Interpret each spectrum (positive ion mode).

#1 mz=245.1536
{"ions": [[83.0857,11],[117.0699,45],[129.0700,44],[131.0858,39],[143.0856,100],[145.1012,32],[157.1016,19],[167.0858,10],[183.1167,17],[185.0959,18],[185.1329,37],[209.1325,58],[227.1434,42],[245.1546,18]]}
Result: The ion is C16H21O2+. Retention time: 4.2 min.
Peak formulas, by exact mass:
  83.0857 = C6H11+
  117.0699 = C9H9+
  129.0700 = C10H9+
  131.0858 = C10H11+
  143.0856 = C11H11+
  145.1012 = C11H13+
  157.1016 = C12H13+ (loss of C4H8O2)
  167.0858 = C13H11+ (loss of C3H10O2)
  183.1167 = C14H15+ (loss of C2H6O2)
  185.0959 = C13H13O+ (loss of C3H8O)
  185.1329 = C14H17+ (loss of C2H4O2)
  209.1325 = C16H17+ (loss of 2 H2O)
  227.1434 = C16H19O+ (loss of H2O)
  245.1546 = precursor

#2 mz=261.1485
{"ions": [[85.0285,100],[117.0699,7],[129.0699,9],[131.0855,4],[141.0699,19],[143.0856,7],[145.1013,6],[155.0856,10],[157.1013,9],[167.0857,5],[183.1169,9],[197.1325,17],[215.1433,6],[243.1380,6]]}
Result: The ion is C16H21O3+. Retention time: 4.2 min.
Peak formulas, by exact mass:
  85.0285 = C4H5O2+
  117.0699 = C9H9+
  129.0699 = C10H9+
  131.0855 = C10H11+
  141.0699 = C11H9+
  143.0856 = C11H11+
  145.1013 = C11H13+
  155.0856 = C12H11+
  157.1013 = C12H13+
  167.0857 = C13H11+ (loss of C3H10O3)
  183.1169 = C14H15+ (loss of C2H6O3)
  197.1325 = C15H17+ (loss of CH2O2 + H2O)
  215.1433 = C15H19O+ (loss of CH2O2)
  243.1380 = C16H19O2+ (loss of H2O)

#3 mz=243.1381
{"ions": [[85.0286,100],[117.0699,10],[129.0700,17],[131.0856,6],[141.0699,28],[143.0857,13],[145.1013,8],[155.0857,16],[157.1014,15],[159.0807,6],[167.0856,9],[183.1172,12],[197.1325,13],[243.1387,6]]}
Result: The ion is C16H19O2+. Retention time: 4.2 min.
Peak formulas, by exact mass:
  85.0286 = C4H5O2+
  117.0699 = C9H9+
  129.0700 = C10H9+
  131.0856 = C10H11+
  141.0699 = C11H9+
  143.0857 = C11H11+
  145.1013 = C11H13+ (loss of C5H6O2)
  155.0857 = C12H11+ (loss of C4H8O2)
  157.1014 = C12H13+ (loss of C4H6O2)
  159.0807 = C11H11O+ (loss of C5H8O)
  167.0856 = C13H11+ (loss of C3H8O2)
  183.1172 = C14H15+ (loss of C2H4O2)
  197.1325 = C15H17+ (loss of CH2O2)
  243.1387 = precursor

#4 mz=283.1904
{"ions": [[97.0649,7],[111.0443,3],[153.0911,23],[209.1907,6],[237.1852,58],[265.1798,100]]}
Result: Likely formula C16H26O4 ([M+H]+, ion C16H27O4+). Retention time: 4.5 min.
Peak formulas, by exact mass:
  97.0649 = C6H9O+
  153.0911 = C9H13O2+
  209.1907 = C14H25O+ (loss of C2H2O3)
  237.1852 = C15H25O2+ (loss of CH2O2)
  265.1798 = C16H25O3+ (loss of H2O)

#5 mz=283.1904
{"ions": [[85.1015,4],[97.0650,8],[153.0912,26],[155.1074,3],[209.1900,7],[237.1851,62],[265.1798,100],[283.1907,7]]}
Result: Likely formula C16H26O4 ([M+H]+, ion C16H27O4+). Retention time: 4.7 min.
Peak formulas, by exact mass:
  97.0650 = C6H9O+
  153.0912 = C9H13O2+
  209.1900 = C14H25O+ (loss of C2H2O3)
  237.1851 = C15H25O2+ (loss of CH2O2)
  265.1798 = C16H25O3+ (loss of H2O)
  283.1907 = precursor

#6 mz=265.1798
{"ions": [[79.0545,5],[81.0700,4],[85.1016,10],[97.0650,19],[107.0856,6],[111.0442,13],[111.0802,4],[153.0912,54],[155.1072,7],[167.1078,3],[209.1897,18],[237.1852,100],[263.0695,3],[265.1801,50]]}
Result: The ion is C16H25O3+. Co-elutes with scan 5, which gives this ion as a fragment: possibly formed in the source. Retention time: 4.7 min.
Peak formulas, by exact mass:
  79.0545 = C6H7+
  85.1016 = C6H13+
  97.0650 = C6H9O+
  107.0856 = C8H11+
  111.0442 = C6H7O2+
  111.0802 = C7H11O+
  153.0912 = C9H13O2+
  155.1072 = C9H15O2+
  209.1897 = C14H25O+ (loss of C2O2)
  237.1852 = C15H25O2+ (loss of CO)
  265.1801 = precursor

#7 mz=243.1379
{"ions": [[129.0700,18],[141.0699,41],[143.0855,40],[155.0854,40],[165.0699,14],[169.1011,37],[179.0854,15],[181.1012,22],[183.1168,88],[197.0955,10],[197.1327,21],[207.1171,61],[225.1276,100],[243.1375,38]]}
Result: The ion is C16H19O2+. Retention time: 4.8 min.
Peak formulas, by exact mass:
  129.0700 = C10H9+
  141.0699 = C11H9+
  143.0855 = C11H11+
  155.0854 = C12H11+ (loss of C4H8O2)
  165.0699 = C13H9+ (loss of C3H10O2)
  169.1011 = C13H13+ (loss of C3H6O2)
  179.0854 = C14H11+ (loss of C2H8O2)
  181.1012 = C14H13+ (loss of C2H6O2)
  183.1168 = C14H15+ (loss of C2H4O2)
  197.0955 = C14H13O+ (loss of C2H6O)
  197.1327 = C15H17+ (loss of CH2O2)
  207.1171 = C16H15+ (loss of 2 H2O)
  225.1276 = C16H17O+ (loss of H2O)
  243.1375 = precursor

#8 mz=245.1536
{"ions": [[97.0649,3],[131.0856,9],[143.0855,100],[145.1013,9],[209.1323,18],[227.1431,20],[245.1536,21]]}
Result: The ion is C16H21O2+. Retention time: 4.8 min.
Peak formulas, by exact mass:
  131.0856 = C10H11+
  143.0855 = C11H11+
  145.1013 = C11H13+
  209.1323 = C16H17+ (loss of 2 H2O)
  227.1431 = C16H19O+ (loss of H2O)
  245.1536 = precursor

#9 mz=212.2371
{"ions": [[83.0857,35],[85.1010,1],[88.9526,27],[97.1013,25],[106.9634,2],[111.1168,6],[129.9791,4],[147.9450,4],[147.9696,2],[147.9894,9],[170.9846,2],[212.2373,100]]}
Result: The ion is C14H30N+. Retention time: 4.8 min.
Peak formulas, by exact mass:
  83.0857 = C6H11+
  97.1013 = C7H13+
  111.1168 = C8H15+
  212.2373 = precursor

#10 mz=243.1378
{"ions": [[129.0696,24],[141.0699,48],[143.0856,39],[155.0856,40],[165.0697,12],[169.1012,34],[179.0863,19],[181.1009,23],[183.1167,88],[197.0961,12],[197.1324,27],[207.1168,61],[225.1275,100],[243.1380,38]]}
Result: The ion is C16H19O2+. Retention time: 4.8 min.
Peak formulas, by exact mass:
  129.0696 = C10H9+
  141.0699 = C11H9+
  143.0856 = C11H11+
  155.0856 = C12H11+ (loss of C4H8O2)
  165.0697 = C13H9+ (loss of C3H10O2)
  169.1012 = C13H13+ (loss of C3H6O2)
  179.0863 = C14H11+ (loss of C2H8O2)
  181.1009 = C14H13+ (loss of C2H6O2)
  183.1167 = C14H15+ (loss of C2H4O2)
  197.0961 = C14H13O+ (loss of C2H6O)
  197.1324 = C15H17+ (loss of CH2O2)
  207.1168 = C16H15+ (loss of 2 H2O)
  225.1275 = C16H17O+ (loss of H2O)
  243.1380 = precursor

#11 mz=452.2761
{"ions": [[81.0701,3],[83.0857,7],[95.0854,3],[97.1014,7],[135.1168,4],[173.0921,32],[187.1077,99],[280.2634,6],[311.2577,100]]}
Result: Level 3: LPE 16:1 | C21H42NO7P | [M+H]+. The chain is known only by its carbons and double bonds. Retention time: 5.0 min.
Peak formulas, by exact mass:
  83.0857 = C6H11+
  97.1014 = C7H13+
  280.2634 = C18H34NO+
  311.2577 = C19H35O3+

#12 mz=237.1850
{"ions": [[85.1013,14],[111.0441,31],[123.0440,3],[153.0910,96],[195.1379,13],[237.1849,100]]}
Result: Neutral formula C15H24O2 ([M+H]+); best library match 2-n-hexyl-5-n-propylresorcinol, SMILES CCCCCCc1c(O)cc(CCC)cc1O. Class: Benzenoids > Benzene and substituted derivatives. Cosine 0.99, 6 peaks. Retention time: 5.0 min.
Peak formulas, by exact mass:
  85.1013 = C6H13+
  111.0441 = C6H7O2+
  123.0440 = C7H7O2+
  153.0910 = C9H13O2+ (loss of C6H12)
  195.1379 = C12H19O2+ (loss of C3H6)
  237.1849 = precursor

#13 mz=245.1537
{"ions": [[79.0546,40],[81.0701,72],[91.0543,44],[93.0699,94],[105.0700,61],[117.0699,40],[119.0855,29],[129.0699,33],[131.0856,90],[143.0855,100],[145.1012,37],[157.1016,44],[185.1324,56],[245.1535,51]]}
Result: The ion is C16H21O2+. Retention time: 5.2 min.
Peak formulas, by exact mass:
  79.0546 = C6H7+
  81.0701 = C6H9+
  91.0543 = C7H7+
  93.0699 = C7H9+
  105.0700 = C8H9+
  117.0699 = C9H9+
  119.0855 = C9H11+
  129.0699 = C10H9+
  131.0856 = C10H11+
  143.0855 = C11H11+
  145.1012 = C11H13+
  157.1016 = C12H13+ (loss of C4H8O2)
  185.1324 = C14H17+ (loss of C2H4O2)
  245.1535 = precursor

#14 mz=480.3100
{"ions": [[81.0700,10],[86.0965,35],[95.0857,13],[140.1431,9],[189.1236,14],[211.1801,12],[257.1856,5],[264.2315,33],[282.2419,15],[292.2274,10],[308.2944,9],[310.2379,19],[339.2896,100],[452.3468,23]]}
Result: lysophosphatidylethanolamine; LPE 18:1; C23H46NO7P; [M+H]+. Retention time: 5.2 min.
Peak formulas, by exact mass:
  81.0700 = C6H9+
  95.0857 = C7H11+
  140.1431 = C9H18N+
  264.2315 = C17H30NO+
  282.2419 = C17H32NO2+
  308.2944 = C20H38NO+
  310.2379 = C18H32NO3+
  339.2896 = C21H39O3+

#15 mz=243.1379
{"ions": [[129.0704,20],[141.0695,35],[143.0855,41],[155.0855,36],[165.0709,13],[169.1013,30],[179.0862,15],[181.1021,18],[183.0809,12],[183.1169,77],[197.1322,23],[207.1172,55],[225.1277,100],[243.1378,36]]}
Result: The ion is C16H19O2+. Retention time: 5.5 min.
Peak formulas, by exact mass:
  129.0704 = C10H9+
  141.0695 = C11H9+
  143.0855 = C11H11+
  155.0855 = C12H11+ (loss of C4H8O2)
  165.0709 = C13H9+ (loss of C3H10O2)
  169.1013 = C13H13+ (loss of C3H6O2)
  179.0862 = C14H11+ (loss of C2H8O2)
  181.1021 = C14H13+ (loss of C2H6O2)
  183.0809 = C13H11O+ (loss of C3H8O)
  183.1169 = C14H15+ (loss of C2H4O2)
  197.1322 = C15H17+ (loss of CH2O2)
  207.1172 = C16H15+ (loss of 2 H2O)
  225.1277 = C16H17O+ (loss of H2O)
  243.1378 = precursor

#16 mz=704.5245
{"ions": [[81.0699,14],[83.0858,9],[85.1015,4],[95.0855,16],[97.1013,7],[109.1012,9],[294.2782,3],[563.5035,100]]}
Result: phosphatidylethanolamine; PE 33:1; C38H74NO8P; [M+H]+. Retention time: 5.6 min.
Peak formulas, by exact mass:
  81.0699 = C6H9+
  83.0858 = C6H11+
  85.1015 = C6H13+
  95.0855 = C7H11+
  97.1013 = C7H13+
  109.1012 = C8H13+
  563.5035 = C36H67O4+

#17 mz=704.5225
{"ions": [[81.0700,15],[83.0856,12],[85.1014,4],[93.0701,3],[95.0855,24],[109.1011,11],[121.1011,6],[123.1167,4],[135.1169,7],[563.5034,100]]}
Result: Fragments are those of a phosphatidylethanolamine. Mass fits PE 33:1, C38H74NO8P, as [M+H]+. Only the total of carbons and double bonds is known. Retention time: 5.6 min.
Peak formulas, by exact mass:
  81.0700 = C6H9+
  83.0856 = C6H11+
  95.0855 = C7H11+
  109.1011 = C8H13+
  121.1011 = C9H13+
  135.1169 = C10H15+
  563.5034 = C36H67O4+

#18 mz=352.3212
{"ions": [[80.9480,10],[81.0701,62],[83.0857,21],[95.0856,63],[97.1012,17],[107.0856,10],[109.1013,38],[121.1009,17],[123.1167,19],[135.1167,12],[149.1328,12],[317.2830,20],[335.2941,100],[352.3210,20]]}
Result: The ion is C22H42NO2+. Retention time: 5.6 min.
Peak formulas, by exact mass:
  81.0701 = C6H9+
  83.0857 = C6H11+
  95.0856 = C7H11+
  97.1012 = C7H13+
  107.0856 = C8H11+
  109.1013 = C8H13+
  121.1009 = C9H13+
  123.1167 = C9H15+
  135.1167 = C10H15+
  149.1328 = C11H17+
  317.2830 = C22H37O+ (loss of H2O + NH3)
  335.2941 = C22H39O2+ (loss of NH3)
  352.3210 = precursor

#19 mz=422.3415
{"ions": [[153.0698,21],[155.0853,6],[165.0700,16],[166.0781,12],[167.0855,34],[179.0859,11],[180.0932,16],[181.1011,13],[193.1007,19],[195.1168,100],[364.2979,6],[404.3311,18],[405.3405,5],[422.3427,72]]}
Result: The ion is C29H44NO+. Retention time: 5.8 min.
Peak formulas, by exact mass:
  153.0698 = C12H9+
  155.0853 = C12H11+
  165.0700 = C13H9+
  166.0781 = C13H10+•
  167.0855 = C13H11+
  179.0859 = C14H11+
  180.0932 = C14H12+•
  181.1011 = C14H13+
  193.1007 = C15H13+
  195.1168 = C15H15+
  404.3311 = C29H42N+ (loss of H2O)
  422.3427 = precursor

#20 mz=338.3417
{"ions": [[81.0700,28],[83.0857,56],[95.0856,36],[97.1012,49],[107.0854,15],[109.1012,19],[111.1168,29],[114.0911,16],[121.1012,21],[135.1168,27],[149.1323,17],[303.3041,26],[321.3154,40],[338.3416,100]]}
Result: The ion is C22H44NO+. Likely class: Fatty Acyls. Retention time: 5.8 min.
Peak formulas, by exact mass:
  81.0700 = C6H9+
  83.0857 = C6H11+
  95.0856 = C7H11+
  97.1012 = C7H13+
  107.0854 = C8H11+
  109.1012 = C8H13+
  111.1168 = C8H15+
  114.0911 = C6H12NO+
  121.1012 = C9H13+
  135.1168 = C10H15+
  149.1323 = C11H17+
  303.3041 = C22H39+ (loss of H2O + NH3)
  321.3154 = C22H41O+ (loss of NH3)
  338.3416 = precursor

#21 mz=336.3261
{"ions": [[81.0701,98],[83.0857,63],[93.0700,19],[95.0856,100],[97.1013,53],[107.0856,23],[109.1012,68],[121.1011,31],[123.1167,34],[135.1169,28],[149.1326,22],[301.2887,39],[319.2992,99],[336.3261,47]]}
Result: Likely formula C22H41NO ([M+H]+, ion C22H42NO+). Retention time: 5.9 min.
Peak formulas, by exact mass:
  81.0701 = C6H9+
  83.0857 = C6H11+
  93.0700 = C7H9+
  95.0856 = C7H11+
  97.1013 = C7H13+
  107.0856 = C8H11+
  109.1012 = C8H13+
  121.1011 = C9H13+
  123.1167 = C9H15+
  135.1169 = C10H15+
  149.1326 = C11H17+
  301.2887 = C22H37+ (loss of H2O + NH3)
  319.2992 = C22H39O+ (loss of NH3)
  336.3261 = precursor

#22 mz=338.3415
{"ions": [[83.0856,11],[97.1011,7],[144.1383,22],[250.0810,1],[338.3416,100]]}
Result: The ion is C22H44NO+. Retention time: 5.9 min.
Peak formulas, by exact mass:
  83.0856 = C6H11+
  97.1011 = C7H13+
  144.1383 = C8H18NO+
  338.3416 = precursor
Chance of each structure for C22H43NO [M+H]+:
  4-[(Z)-octadec-9-enyl]morpholine, CCCCCCCCC=CCCCCCCCCN1CCOCC1, p=15%
  N-(12-methyltridec-12-enyl)octanamide, C=C(C)CCCCCCCCCCCNC(=O)CCCCCCC, p=3%
  something else, p=82%

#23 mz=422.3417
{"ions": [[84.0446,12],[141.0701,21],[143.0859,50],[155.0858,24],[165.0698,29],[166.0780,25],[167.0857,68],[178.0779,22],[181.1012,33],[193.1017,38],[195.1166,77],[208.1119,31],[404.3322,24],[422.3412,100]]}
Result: The ion is C29H44NO+. Retention time: 6.1 min.
Peak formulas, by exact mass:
  84.0446 = C4H6NO+
  141.0701 = C11H9+
  143.0859 = C11H11+
  155.0858 = C12H11+
  165.0698 = C13H9+
  166.0780 = C13H10+•
  167.0857 = C13H11+
  178.0779 = C14H10+•
  181.1012 = C14H13+
  193.1017 = C15H13+
  195.1166 = C15H15+
  208.1119 = C15H14N+
  404.3322 = C29H42N+ (loss of H2O)
  422.3412 = precursor

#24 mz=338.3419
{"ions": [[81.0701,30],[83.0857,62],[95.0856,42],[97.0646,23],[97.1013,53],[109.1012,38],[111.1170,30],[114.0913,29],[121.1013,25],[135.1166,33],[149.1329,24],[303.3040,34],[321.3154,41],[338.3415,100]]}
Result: The ion is C22H44NO+. Likely class: Fatty Acyls. May be an in-source fragment. Retention time: 6.2 min.
Peak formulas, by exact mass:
  81.0701 = C6H9+
  83.0857 = C6H11+
  95.0856 = C7H11+
  97.0646 = C6H9O+
  97.1013 = C7H13+
  109.1012 = C8H13+
  111.1170 = C8H15+
  114.0913 = C6H12NO+
  121.1013 = C9H13+
  135.1166 = C10H15+
  149.1329 = C11H17+
  303.3040 = C22H39+ (loss of H2O + NH3)
  321.3154 = C22H41O+ (loss of NH3)
  338.3415 = precursor

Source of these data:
Organism or sample type: Pseudomonas chlororaphis
MS platform: Q Exactive
Strain: PCL1606
Time: 48 h
Treatment: monoculture
Medium: King's B agar
Data set: PCL1606-amyloliquefaciens defin
